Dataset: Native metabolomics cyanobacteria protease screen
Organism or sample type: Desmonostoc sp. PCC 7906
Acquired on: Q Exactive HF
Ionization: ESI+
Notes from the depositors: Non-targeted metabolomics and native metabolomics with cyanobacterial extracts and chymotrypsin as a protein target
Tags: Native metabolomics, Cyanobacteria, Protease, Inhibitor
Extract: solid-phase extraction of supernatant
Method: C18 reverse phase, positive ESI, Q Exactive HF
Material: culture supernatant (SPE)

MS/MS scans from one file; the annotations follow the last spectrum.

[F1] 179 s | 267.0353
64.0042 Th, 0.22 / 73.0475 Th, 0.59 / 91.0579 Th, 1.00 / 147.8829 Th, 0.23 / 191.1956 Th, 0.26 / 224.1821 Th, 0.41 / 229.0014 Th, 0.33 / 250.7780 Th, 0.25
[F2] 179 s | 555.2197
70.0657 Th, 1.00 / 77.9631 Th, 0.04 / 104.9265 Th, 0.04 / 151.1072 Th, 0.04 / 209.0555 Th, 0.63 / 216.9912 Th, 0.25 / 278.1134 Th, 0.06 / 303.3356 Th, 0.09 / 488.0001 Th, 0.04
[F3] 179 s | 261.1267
71.0494 Th, 0.04 / 75.0269 Th, 1.00 C3H7S+ (C8H14N2O3 lost) / 98.0602 Th, 0.04 / 99.0368 Th, 0.04 / 99.0440 Th, 0.06 C5H7O2+ (C6H14N2OS lost) / 125.0711 Th, 0.87 C6H9N2O+ (C5H12O2S lost) / 128.0708 Th, 0.42 C6H10NO2+ (C5H11NOS lost) / 146.0632 Th, 0.11 C6H12NOS+ (C5H9NO2 lost) / 158.0571 Th, 0.04 / 170.0812 Th, 0.27 C8H12NO3+ (C3H9NS lost) / 173.0747 Th, 0.19 C7H13N2OS+ (C4H8O2 lost) / 222.8333 Th, 0.08 / 261.1266 Th, 0.73 C11H21N2O3S+ (precursor)
[F4] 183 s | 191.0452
121.0398 Th, 1.00 C6H5N2O+ (C3H2O2 lost) / 149.0345 Th, 0.19 C7H5N2O2+ (C2H2O lost) / 153.0660 Th, 0.05 / 163.0498 Th, 0.06 C8H7N2O2+ (CO lost) / 167.9768 Th, 0.03 / 181.0604 Th, 0.06
[F5] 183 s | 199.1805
55.0550 Th, 0.03 / 72.0449 Th, 0.07 C3H6NO+ (C8H17N lost) / 74.0970 Th, 1.00 C4H12N+ (C7H11NO lost) / 83.0860 Th, 0.09 C6H11+ (C5H12N2O lost) / 100.0761 Th, 0.32 C5H10NO+ (C6H13N lost) / 117.1026 Th, 0.03 / 140.1070 Th, 0.05 C8H14NO+ (C3H9N lost) / 157.1337 Th, 0.03 / 194.9440 Th, 0.15 / 199.1807 Th, 0.25 C11H23N2O+ (precursor)
[F6] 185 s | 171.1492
55.0549 Th, 0.08 C4H7+ (C5H12N2O lost) / 72.0450 Th, 0.86 C3H6NO+ (C6H13N lost) / 83.0861 Th, 0.21 C6H11+ (C3H8N2O lost) / 89.0714 Th, 1.00 C3H9N2O+ (C6H10 lost) / 171.1492 Th, 0.89 C9H19N2O+ (precursor)
[F7] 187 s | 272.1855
58.0658 Th, 1.00 C3H8N+ / 81.0704 Th, 0.13 C6H9+ (C8H17NO4 lost) / 84.0812 Th, 0.08 C5H10N+ (C9H16O4 lost) / 115.0388 Th, 0.06 C5H7O3+ (C9H19NO lost) / 123.1168 Th, 0.23 C9H15+ (C5H11NO4 lost) / 140.1433 Th, 0.06 C9H18N+ (C5H8O4 lost) / 205.8964 Th, 0.03 / 222.7915 Th, 0.04 / 272.1857 Th, 0.39 C14H26NO4+ (precursor)
[F8] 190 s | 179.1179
59.0498 Th, 0.14 C3H7O+ (C7H8N2 lost) / 119.0859 Th, 0.09 C9H11+ (CH4N2O lost) / 120.0811 Th, 0.09 C8H10N+ (C2H5NO lost) / 121.0654 Th, 0.03 / 133.0654 Th, 0.04 C9H9O+ (CH6N2 lost) / 137.1075 Th, 1.00 C8H13N2+ (C2H2O lost) / 161.1079 Th, 0.68 C10H13N2+ (H2O lost) / 179.1190 Th, 0.09 C10H15N2O+ (precursor)

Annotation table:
F1 (267.0353): No confident match or formula.
F2 (555.2197): Unknown.
F3 (261.1267): Ion formula C11H21N2O3S+; adduct and structure open. Likely class: Carboxylic acids and derivatives.
F4 (191.0452): Ion formula C9H7N2O3+; adduct and structure open. (p = 1.00)
F5 (199.1805): Likely formula C11H22N2O ([M+H]+, ion C11H23N2O+). Likely class: Organic carbonic acids and derivatives.
Possible structures for C11H22N2O [M+H]+ (probability): 3-cyclohexyl-1,1-diethylurea, CCN(CC)C(=O)NC1CCCCC1 20%; none of these 80%
F6 (171.1492): Likely formula C9H18N2O ([M+H]+, ion C9H19N2O+).
Possible structures for C9H18N2O [M+H]+ (probability): 3-Cyclohexyl-1,1-dimethylurea, CN(C)C(=O)NC1CCCCC1 28%; none of these 72%
F7 (272.1855): Ion formula C14H26NO4+; adduct and structure open.
F8 (179.1179): Ion formula C10H15N2O+; adduct and structure open. (p = 1.00)
